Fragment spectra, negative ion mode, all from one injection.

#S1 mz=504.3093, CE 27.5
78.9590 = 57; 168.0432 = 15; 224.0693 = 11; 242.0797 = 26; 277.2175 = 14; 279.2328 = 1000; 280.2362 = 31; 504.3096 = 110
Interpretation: C25H47NO7P-; most likely C25H48NO7P as [M-H]-. No structure assigned. Estimated probability 0.99.
Structure candidates for C25H48NO7P [M-H]-, most likely first: 13% CCCCCC=CCC=CCCCCCCCC(=O)OCC(O)COP(=O)(O)OCCN(C)C (in silico); 13% CCCCCC=CCC=CCCCCCCCC(=O)OC(CO)COP(=O)(O)OCCN(C)C; 74% none of these
Assigned peaks: 78.9590 O3P-; 279.2328 C18H31O2-; 504.3096 precursor

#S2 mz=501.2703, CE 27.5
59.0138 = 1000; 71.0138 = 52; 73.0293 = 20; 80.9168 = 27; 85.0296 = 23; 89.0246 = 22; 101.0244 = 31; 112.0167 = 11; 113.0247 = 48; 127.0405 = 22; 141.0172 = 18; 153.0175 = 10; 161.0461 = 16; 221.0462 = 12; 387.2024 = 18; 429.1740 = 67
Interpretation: Level 4: C25H41O10-.
Assigned peaks: 59.0138 C2H3O2-; 71.0138 C3H3O2-; 113.0247 C5H5O3-

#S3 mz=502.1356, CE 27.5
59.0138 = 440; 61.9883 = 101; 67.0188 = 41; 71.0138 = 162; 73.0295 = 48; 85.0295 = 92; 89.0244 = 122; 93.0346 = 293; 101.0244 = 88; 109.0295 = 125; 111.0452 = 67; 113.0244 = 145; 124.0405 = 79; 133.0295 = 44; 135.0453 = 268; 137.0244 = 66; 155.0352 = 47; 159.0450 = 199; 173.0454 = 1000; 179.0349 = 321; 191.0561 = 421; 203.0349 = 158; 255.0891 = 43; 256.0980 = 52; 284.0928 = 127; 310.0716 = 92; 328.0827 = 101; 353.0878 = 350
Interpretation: Formula only (level 4): ion C24H24NO11-; adduct uncertain.
Assigned peaks: 59.0138 C2H3O2-; 67.0188 C4H3O-; 71.0138 C3H3O2-; 73.0295 C3H5O2-; 85.0295 C4H5O2-; 89.0244 C3H5O3-; 93.0346 C6H5O-; 101.0244 C4H5O3-; 109.0295 C6H5O2-; 111.0452 C6H7O2-; 113.0244 C5H5O3-; 124.0405 C6H6NO2-; 133.0295 C8H5O2-; 135.0453 C8H7O2-; 137.0244 C7H5O3-; 155.0352 C7H7O4-; 159.0450 C10H7O2-; 173.0454 C7H9O5-; 179.0349 C9H7O4-; 191.0561 C7H11O6-; 203.0349 C11H7O4-; 256.0980 C15H14NO3-; 284.0928 C16H14NO4-; 310.0716 C17H12NO5-; 328.0827 C17H14NO6-; 353.0878 C16H17O9-

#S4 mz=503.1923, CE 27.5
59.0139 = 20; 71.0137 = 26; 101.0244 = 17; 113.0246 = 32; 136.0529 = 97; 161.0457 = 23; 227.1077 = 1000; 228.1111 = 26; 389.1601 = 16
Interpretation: Tentative composition C26H31O10-. Estimated probability 0.79.
Assigned peaks: 227.1077 C15H15O2-

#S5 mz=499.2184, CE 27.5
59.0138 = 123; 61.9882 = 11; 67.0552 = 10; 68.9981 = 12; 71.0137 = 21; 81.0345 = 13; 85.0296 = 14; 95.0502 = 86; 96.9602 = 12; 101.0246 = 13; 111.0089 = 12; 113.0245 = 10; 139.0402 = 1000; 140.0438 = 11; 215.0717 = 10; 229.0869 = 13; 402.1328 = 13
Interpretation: Tentative composition C24H35O11-. Estimated probability 0.81.
Assigned peaks: 59.0138 C2H3O2-; 95.0502 C6H7O-; 139.0402 C7H7O3-

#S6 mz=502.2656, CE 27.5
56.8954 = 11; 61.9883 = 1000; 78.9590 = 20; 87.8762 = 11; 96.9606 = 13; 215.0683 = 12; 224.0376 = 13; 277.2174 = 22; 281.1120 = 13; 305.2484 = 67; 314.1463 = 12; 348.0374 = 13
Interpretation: Not annotated.

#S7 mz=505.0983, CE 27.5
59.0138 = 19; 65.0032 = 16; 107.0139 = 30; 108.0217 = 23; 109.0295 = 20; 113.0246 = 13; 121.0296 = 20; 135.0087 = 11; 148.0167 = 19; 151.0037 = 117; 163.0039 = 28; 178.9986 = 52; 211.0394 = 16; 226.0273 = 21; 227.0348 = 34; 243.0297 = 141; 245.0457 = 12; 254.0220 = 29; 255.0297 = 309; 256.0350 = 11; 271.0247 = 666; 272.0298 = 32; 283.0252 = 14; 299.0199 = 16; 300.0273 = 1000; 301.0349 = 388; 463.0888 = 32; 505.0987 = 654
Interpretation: Putatively Quercetin-3-O-glucosyl-6''-acetate (C23H22O13, [M-H]-): c1(-c2ccc(O)c(O)c2)oc2cc(O)cc(O)c2c(=O)c1OC1OC(COC(C)=O)C(O)C(O)C1O Isomers are not excluded. (Flavonoids).
Assigned peaks: 121.0296 C7H5O2-; 227.0348 C13H7O4-; 243.0297 C13H7O5-; 245.0457 C13H9O5-; 300.0273 C15H8O7-•; 301.0349 C15H9O7-; 505.0987 precursor

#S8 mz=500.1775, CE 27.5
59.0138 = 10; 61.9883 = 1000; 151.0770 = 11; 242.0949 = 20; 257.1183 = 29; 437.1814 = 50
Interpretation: Formula only (level 4): ion C22H30NO12-; adduct uncertain.

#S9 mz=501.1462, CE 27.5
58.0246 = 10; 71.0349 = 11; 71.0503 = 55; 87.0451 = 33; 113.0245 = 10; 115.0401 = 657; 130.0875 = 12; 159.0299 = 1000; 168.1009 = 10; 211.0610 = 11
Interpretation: The ion is best explained as C18H29O16-.
Assigned peaks: 71.0503 C4H7O-; 115.0401 C5H7O3-; 159.0299 C6H7O5-

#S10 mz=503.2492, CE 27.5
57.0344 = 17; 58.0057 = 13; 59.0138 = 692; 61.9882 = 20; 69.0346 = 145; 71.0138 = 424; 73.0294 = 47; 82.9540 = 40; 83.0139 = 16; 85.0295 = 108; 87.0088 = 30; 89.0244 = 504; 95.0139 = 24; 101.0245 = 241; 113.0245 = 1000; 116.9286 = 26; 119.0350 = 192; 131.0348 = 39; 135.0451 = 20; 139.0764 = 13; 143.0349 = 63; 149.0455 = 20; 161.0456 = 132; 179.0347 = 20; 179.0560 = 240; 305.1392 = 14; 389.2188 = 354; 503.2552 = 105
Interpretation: Composition C24H39O11-; not identified further. Estimated probability 0.98.
Assigned peaks: 59.0138 C2H3O2-; 69.0346 C4H5O-; 71.0138 C3H3O2-; 73.0294 C3H5O2-; 85.0295 C4H5O2-; 89.0244 C3H5O3-; 101.0245 C4H5O3-; 113.0245 C5H5O3-; 119.0350 C4H7O4-; 143.0349 C6H7O4-; 161.0456 C6H9O5-; 179.0560 C6H11O6-; 389.2188 C19H33O8-; 503.2552 precursor

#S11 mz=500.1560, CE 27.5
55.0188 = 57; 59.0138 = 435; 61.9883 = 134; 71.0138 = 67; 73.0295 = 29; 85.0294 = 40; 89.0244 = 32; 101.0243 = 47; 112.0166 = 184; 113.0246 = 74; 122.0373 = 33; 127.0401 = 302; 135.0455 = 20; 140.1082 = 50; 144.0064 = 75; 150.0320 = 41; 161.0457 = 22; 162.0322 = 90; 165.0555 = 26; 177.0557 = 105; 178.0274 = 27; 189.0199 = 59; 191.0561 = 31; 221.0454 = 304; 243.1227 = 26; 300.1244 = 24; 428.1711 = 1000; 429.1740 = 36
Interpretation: Tentative composition C25H26NO10-. Estimated probability 0.60.
Assigned peaks: 55.0188 C3H3O-; 59.0138 C2H3O2-; 71.0138 C3H3O2-; 85.0294 C4H5O2-; 101.0243 C4H5O3-; 112.0166 C5H4O3-•; 113.0246 C5H5O3-; 127.0401 C6H7O3-; 140.1082 C8H14NO-; 177.0557 C10H9O3-; 221.0454 C11H9O5-; 428.1711 C23H26NO7- loss of C2O3

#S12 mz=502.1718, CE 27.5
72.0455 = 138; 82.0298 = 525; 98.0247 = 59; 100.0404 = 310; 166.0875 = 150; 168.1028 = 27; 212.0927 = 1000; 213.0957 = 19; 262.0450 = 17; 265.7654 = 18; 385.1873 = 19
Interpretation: Level 4: C25H29NO10 | [M-H]-.
Assigned peaks: 72.0455 C3H6NO-; 82.0298 C4H4NO-; 98.0247 C4H4NO2-; 100.0404 C4H6NO2-; 166.0875 C9H12NO2-; 212.0927 C10H14NO4-

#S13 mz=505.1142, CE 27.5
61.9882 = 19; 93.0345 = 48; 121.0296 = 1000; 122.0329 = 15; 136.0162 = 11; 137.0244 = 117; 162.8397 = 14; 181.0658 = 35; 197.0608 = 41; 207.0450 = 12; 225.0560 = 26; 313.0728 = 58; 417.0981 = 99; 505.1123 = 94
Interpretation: Tentative composition C27H21O10-. Estimated probability 0.66.
Assigned peaks: 93.0345 C6H5O-; 121.0296 C7H5O2-; 137.0244 C7H5O3-; 197.0608 C13H9O2-; 313.0728 C17H13O6-; 417.0981 C24H17O7- loss of C3H4O3; 505.1123 precursor

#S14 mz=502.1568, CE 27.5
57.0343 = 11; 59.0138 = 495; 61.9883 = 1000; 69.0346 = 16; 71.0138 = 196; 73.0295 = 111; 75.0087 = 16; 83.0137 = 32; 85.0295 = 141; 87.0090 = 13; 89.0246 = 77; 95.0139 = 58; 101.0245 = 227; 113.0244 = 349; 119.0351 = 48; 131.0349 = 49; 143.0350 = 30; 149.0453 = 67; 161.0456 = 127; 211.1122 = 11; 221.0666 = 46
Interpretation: Level 4: C20H27NO11 | [M+HCOO]-.
Assigned peaks: 59.0138 C2H3O2-; 71.0138 C3H3O2-; 73.0295 C3H5O2-; 85.0295 C4H5O2-; 89.0246 C3H5O3-; 95.0139 C5H3O2-; 101.0245 C4H5O3-; 113.0244 C5H5O3-; 119.0351 C4H7O4-; 131.0349 C5H7O4-; 149.0453 C5H9O5-; 161.0456 C6H9O5-; 221.0666 C8H13O7-

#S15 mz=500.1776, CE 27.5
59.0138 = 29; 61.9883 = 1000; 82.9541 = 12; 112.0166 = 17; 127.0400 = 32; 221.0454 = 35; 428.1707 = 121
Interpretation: No annotation.

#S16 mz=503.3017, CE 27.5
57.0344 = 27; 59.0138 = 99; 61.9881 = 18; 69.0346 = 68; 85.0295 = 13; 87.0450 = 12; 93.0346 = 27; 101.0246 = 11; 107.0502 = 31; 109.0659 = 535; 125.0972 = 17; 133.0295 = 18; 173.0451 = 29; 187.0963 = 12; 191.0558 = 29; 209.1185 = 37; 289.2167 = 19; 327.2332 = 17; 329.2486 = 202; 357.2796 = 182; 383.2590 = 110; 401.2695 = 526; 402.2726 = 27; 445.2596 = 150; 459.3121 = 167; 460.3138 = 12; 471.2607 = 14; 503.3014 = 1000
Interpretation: C29H43O7-; most likely C29H44O7 as [M-H]-. No structure assigned. Estimated probability 0.96.
Assigned peaks: 57.0344 C3H5O-; 59.0138 C2H3O2-; 69.0346 C4H5O-; 93.0346 C6H5O-; 107.0502 C7H7O-; 109.0659 C7H9O-; 173.0451 C7H9O5-; 191.0558 C7H11O6-; 209.1185 C12H17O3-; 329.2486 C22H33O2-; 357.2796 C24H37O2-; 383.2590 C25H35O3-; 401.2695 C25H37O4-; 445.2596 C26H37O6- loss of C3H6O; 459.3121 C28H43O5- loss of CO2; 503.3014 precursor

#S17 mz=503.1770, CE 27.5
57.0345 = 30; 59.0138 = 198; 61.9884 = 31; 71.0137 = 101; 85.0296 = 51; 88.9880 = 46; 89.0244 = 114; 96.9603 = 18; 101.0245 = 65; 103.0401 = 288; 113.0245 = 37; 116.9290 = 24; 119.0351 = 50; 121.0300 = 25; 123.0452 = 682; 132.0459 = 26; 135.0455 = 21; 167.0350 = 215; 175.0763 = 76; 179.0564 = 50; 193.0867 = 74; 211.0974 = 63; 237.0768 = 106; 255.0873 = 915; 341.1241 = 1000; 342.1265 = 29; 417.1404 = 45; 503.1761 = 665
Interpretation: Composition C22H31O13-; not identified further. Estimated probability 1.00.
Assigned peaks: 59.0138 C2H3O2-; 71.0137 C3H3O2-; 85.0296 C4H5O2-; 88.9880 C2HO4-; 89.0244 C3H5O3-; 101.0245 C4H5O3-; 103.0401 C4H7O3-; 119.0351 C4H7O4-; 123.0452 C7H7O2-; 167.0350 C8H7O4-; 175.0763 C11H11O2-; 179.0564 C6H11O6-; 193.0867 C11H13O3-; 211.0974 C11H15O4-; 237.0768 C12H13O5-; 255.0873 C12H15O6-; 341.1241 C16H21O8-; 417.1404 C18H25O11- loss of C4H6O2; 503.1761 precursor

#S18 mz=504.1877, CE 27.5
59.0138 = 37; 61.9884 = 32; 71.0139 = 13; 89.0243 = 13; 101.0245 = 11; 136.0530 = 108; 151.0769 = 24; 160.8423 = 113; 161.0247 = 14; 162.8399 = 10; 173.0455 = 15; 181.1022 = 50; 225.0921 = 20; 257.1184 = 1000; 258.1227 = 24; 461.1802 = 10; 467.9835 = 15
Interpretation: Formula only (level 4): C25H31NO10, [M-H]-.
Assigned peaks: 136.0530 C8H8O2-•; 181.1022 C14H13-; 257.1184 C16H17O3-

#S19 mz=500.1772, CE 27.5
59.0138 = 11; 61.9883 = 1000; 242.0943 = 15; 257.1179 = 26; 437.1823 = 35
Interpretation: Level 4: C22H30NO12-.

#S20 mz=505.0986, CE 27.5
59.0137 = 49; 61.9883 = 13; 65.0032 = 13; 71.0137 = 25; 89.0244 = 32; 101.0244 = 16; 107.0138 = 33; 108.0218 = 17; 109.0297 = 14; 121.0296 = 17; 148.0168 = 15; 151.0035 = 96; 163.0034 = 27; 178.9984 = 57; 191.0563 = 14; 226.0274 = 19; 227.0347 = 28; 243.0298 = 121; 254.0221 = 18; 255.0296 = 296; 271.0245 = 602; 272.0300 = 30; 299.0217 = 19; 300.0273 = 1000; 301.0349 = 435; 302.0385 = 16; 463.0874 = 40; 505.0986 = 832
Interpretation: [M-H]- of Quercetin-3-O-glucosyl-6''-acetate (C23H22O13); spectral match. c1(O)ccc(-c2oc3cc(O)cc(O)c3c(=O)c2OC2OC(COC(C)=O)C(O)C(O)C2O)cc1O Stereochemistry is not determined.
Assigned peaks: 121.0296 C7H5O2-; 227.0347 C13H7O4-; 243.0298 C13H7O5-; 300.0273 C15H8O7-•; 301.0349 C15H9O7-; 505.0986 precursor

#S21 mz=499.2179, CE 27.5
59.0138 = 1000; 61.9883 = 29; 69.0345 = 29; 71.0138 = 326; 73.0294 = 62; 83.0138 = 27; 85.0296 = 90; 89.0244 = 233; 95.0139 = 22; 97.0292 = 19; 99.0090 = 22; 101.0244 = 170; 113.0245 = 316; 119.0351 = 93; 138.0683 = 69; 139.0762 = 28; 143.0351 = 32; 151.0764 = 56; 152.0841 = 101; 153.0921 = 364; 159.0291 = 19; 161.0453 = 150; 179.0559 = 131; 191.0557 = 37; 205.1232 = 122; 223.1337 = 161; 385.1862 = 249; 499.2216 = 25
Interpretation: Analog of Darendoside A (OCC1OC(OCCc2ccc(O)cc2)C(OC2OCC(O)(CO)C2O)C(O)C1O); mass difference +68.0626, +C5H8. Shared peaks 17, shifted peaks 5. Likely C24H36O11, observed as [M-H]-. The formula is firmer than the structure.
Assigned peaks: 59.0138 C2H3O2-; 71.0138 C3H3O2-; 73.0294 C3H5O2-; 83.0138 C4H3O2-; 85.0296 C4H5O2-; 89.0244 C3H5O3-; 95.0139 C5H3O2-; 99.0090 C4H3O3-; 101.0244 C4H5O3-; 113.0245 C5H5O3-; 119.0351 C4H7O4-; 139.0762 C8H11O2-; 143.0351 C6H7O4-; 151.0764 C9H11O2-; 152.0841 C9H12O2-•; 153.0921 C9H13O2-; 161.0453 C6H9O5-; 179.0559 C6H11O6-; 191.0557 C7H11O6-; 205.1232 C13H17O2-; 223.1337 C13H19O3-; 385.1862 C19H29O8-; 499.2216 precursor

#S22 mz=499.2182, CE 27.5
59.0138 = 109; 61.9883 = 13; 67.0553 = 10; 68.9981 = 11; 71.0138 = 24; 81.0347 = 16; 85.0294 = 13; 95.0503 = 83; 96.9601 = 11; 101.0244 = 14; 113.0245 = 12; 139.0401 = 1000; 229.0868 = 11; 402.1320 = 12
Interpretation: Tentative composition C24H35O11-. Estimated probability 0.81.
Assigned peaks: 59.0138 C2H3O2-; 95.0503 C6H7O-; 139.0401 C7H7O3-

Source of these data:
Organism listed for the study: Stemona japonica
MS platform: Q Exactive
Title: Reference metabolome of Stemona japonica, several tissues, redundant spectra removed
